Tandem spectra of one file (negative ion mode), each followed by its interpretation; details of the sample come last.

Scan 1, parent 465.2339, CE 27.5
59.014,999 (C2H3O2-); 71.014,67 (C3H3O2-); 89.024,100 (C3H5O3-); 101.024,35; 113.025,33; 119.035,34; 125.024,57 (C6H5O3-); 285.040,42; 405.214,54 (C19H33O9- (C2H4O2 lost))
What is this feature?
The ion is C21H37O11-.

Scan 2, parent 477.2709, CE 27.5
59.014,999 (C2H3O2-); 71.014,56 (C3H3O2-); 85.030,34; 101.024,50 (C4H5O3-); 161.046,38; 417.251,93 (C21H37O8- (C2H4O2 lost))
What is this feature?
The ion is C23H41O10-.

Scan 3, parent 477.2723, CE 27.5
59.014,999 (C2H3O2-); 61.988,105; 71.014,113 (C3H3O2-); 73.029,46 (C3H5O2-); 85.029,46 (C4H5O2-); 88.988,43 (C2HO4-); 89.024,89 (C3H5O3-); 101.025,63 (C4H5O3-); 113.025,44 (C5H5O3-); 123.045,50 (C7H7O2-); 161.045,60 (C6H9O5-); 417.250,175 (C21H37O8- (C2H4O2 lost)); 477.275,32 (precursor)
What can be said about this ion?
The ion is C23H41O10-.

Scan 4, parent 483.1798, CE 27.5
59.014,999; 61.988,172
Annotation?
Not annotated.

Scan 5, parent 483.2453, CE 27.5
55.019,61 (C3H3O-); 57.035,59 (C3H5O-); 59.014,999 (C2H3O2-); 71.014,365 (C3H3O2-); 73.029,166 (C3H5O2-); 83.014,81 (C4H3O2-); 85.030,241 (C4H5O2-); 89.024,62 (C3H5O3-); 95.014,33; 99.009,69 (C4H3O3-); 101.024,460 (C4H5O3-); 113.025,158 (C5H5O3-); 131.035,198 (C5H7O4-); 159.030,31; 161.046,138 (C6H9O5-); 291.182,834 (C14H27O6- (C7H12O6 lost)); 423.225,316 (C19H35O10- (C2H4O2 lost))
Annotation?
C21H39O12-; most likely C19H36O10 as [M+CH3COO]-. No structure assigned. Class: Fatty Acyls.
Candidates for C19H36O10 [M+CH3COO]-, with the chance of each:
- CCCCCCCCOC1OC(COC2OCC(O)C(O)C2O)C(O)C(O)C1O, p=10%
- something else, p=90%

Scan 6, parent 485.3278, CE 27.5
57.035,9; 59.014,118 (C2H3O2-); 61.988,215; 83.051,8; 92.107,18; 173.062,11 (C11H9O2-); 423.327,27 (C29H43O2- (CH2O3 lost)); 441.337,31 (C29H45O3- (CO2 lost)); 449.302,8; 467.317,256 (C30H43O4- (H2O lost)); 485.328,999 (precursor)
What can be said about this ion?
The ion is C30H45O5-.

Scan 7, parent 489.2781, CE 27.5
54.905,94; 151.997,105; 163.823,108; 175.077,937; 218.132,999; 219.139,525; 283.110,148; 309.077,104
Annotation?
Not annotated.

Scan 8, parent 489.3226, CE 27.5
57.035,67 (C3H5O-); 59.014,244 (C2H3O2-); 71.014,86 (C3H3O2-); 83.050,45 (C5H7O-); 85.030,65 (C4H5O2-); 149.097,80 (C10H13O-); 163.113,82 (C11H15O-); 175.113,69 (C12H15O-); 175.149,87 (C13H19-); 189.128,58 (C13H17O-); 191.144,999 (C13H19O-); 209.155,273 (C13H21O2-); 217.160,51 (C15H21O-); 235.134,75 (C14H19O3-); 235.170,43 (C15H23O2-); 237.149,84 (C14H21O3-); 253.144,145 (C14H21O4-); 253.181,152 (C15H25O3-); 489.321,276 (precursor)
Best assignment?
C29H45O6-; most likely C29H46O6 as [M-H]-. No structure assigned.

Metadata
Source given for the study: Illicium henryi
MS platform: Q Exactive
Title: Reference metabolome of Illicium henryi, several tissues, redundant spectra removed
